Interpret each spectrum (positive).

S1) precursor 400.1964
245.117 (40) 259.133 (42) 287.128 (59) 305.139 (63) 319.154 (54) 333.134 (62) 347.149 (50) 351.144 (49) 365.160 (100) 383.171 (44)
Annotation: Ion C19H30NO8+, likely [M+NH4]+ of C19H26O8; structure open. RT 6.3 min.

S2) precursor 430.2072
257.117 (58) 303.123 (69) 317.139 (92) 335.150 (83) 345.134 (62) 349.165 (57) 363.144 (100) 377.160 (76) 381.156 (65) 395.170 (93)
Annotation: Ion C20H32NO9+, likely [M+NH4]+ of C20H28O9; structure open. RT 6.4 min.

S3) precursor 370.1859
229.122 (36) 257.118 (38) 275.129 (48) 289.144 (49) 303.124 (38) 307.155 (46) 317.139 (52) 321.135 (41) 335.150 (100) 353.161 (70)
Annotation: Ion C18H28NO7+, likely [M+NH4]+ of C18H24O7; structure open. RT 6.0 min.

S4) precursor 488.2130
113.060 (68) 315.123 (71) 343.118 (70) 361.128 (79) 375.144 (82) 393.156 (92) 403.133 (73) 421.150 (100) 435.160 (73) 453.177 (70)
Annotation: Ion C22H34NO11+, likely [M+NH4]+ of C22H30O11; structure open. RT 6.2 min.

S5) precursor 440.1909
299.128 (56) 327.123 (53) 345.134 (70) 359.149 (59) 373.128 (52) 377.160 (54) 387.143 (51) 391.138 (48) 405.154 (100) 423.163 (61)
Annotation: The ion is C21H30NO9+. RT 6.1 min.

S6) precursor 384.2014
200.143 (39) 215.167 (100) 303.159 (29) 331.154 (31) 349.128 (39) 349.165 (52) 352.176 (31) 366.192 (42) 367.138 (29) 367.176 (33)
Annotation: The ion is C19H30NO7+. RT 6.3 min.

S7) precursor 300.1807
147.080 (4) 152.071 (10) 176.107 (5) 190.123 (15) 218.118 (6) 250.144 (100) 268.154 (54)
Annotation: The ion is C15H26NO5+. RT 6.1 min.

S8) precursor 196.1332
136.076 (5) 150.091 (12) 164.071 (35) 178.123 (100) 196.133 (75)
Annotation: The ion is C11H18NO2+. RT 6.1 min.

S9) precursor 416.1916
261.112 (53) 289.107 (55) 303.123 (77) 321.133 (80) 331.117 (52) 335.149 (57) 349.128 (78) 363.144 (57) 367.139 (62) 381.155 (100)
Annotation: Ion C19H30NO9+, likely [M+NH4]+ of C19H26O9; structure open. RT 6.1 min.

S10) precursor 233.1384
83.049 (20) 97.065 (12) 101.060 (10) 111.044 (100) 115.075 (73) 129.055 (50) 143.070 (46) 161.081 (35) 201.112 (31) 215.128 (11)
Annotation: Ion C11H21O5+, likely [M+H]+ of C11H20O5; structure open. RT 6.1 min.
Structure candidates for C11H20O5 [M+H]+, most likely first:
  6-O-(4-hydroxybutyl) 1-O-methyl hexanedioate, COC(=O)CCCCC(=O)OCCCCO 15%
  7-(4-hydroxybutoxy)-7-oxoheptanoic acid, O=C(O)CCCCCC(=O)OCCCCO 15%
  neopentyl glycol adipate, CC(C)(CO)COC(=O)CCCCC(=O)O 3%
  other 67%

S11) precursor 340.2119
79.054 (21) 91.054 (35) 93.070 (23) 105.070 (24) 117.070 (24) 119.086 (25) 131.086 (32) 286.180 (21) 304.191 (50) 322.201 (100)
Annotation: The ion is C18H30NO5+. RT 6.3 min.

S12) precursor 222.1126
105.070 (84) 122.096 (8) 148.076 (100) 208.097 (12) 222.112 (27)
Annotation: The ion is C12H16NO3+. Class: Fatty Acyls. RT 6.0 min.

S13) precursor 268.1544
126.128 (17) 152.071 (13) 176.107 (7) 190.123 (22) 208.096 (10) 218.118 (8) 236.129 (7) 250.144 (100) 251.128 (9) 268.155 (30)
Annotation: The ion is C14H22NO4+. RT 6.2 min.

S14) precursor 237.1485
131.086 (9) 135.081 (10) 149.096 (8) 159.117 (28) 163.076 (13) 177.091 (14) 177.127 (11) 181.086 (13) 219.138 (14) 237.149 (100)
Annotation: Ion C14H21O3+, likely [M+H]+ of C14H20O3; structure open. RT 6.2 min.

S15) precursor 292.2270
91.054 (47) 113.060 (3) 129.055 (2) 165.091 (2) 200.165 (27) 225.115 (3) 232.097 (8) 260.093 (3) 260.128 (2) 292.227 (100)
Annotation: Ion C18H30NO2+, likely [M]+ of C18H30NO2; structure open. RT 6.1 min.
Structure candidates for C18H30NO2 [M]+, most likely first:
  C[N+](C)(CCCCCCCCC(=O)O)Cc1ccccc1 (in silico) 16%
  other 84%

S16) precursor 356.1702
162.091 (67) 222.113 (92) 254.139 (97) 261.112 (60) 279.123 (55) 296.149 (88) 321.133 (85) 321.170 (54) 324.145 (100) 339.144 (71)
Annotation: The ion is C17H26NO7+. RT 6.3 min.

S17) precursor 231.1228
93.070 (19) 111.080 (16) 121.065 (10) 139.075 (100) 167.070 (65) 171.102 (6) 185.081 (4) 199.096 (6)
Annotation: Ion C11H19O5+, likely [M+H]+ of C11H18O5; structure open. RT 6.4 min.
Structure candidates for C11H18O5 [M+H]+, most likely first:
  dimethyl 4-oxononanedioate, COC(=O)CCCCC(=O)CCC(=O)OC 18%
  other 82%

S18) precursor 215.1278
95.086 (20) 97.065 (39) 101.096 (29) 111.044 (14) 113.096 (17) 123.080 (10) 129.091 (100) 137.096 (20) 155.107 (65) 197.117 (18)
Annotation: The ion is C11H19O4+. RT 6.3 min.

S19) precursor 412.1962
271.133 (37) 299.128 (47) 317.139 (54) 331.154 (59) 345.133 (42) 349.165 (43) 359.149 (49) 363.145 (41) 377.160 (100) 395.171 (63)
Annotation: Ion C20H30NO8+, likely [M+NH4]+ of C20H26O8; structure open. RT 6.3 min.

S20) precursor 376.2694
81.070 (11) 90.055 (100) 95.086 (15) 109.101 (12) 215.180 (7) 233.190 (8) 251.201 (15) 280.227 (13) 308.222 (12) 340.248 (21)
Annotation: Ion C19H38NO6+, likely [M+H]+ of C19H37NO6; structure open. RT 6.1 min.

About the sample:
Acquired on: Q Exactive
Study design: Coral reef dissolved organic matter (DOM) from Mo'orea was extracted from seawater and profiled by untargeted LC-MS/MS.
Run type: standard
Method: Q Exactive LC-MS/MS, PPL extract
Study: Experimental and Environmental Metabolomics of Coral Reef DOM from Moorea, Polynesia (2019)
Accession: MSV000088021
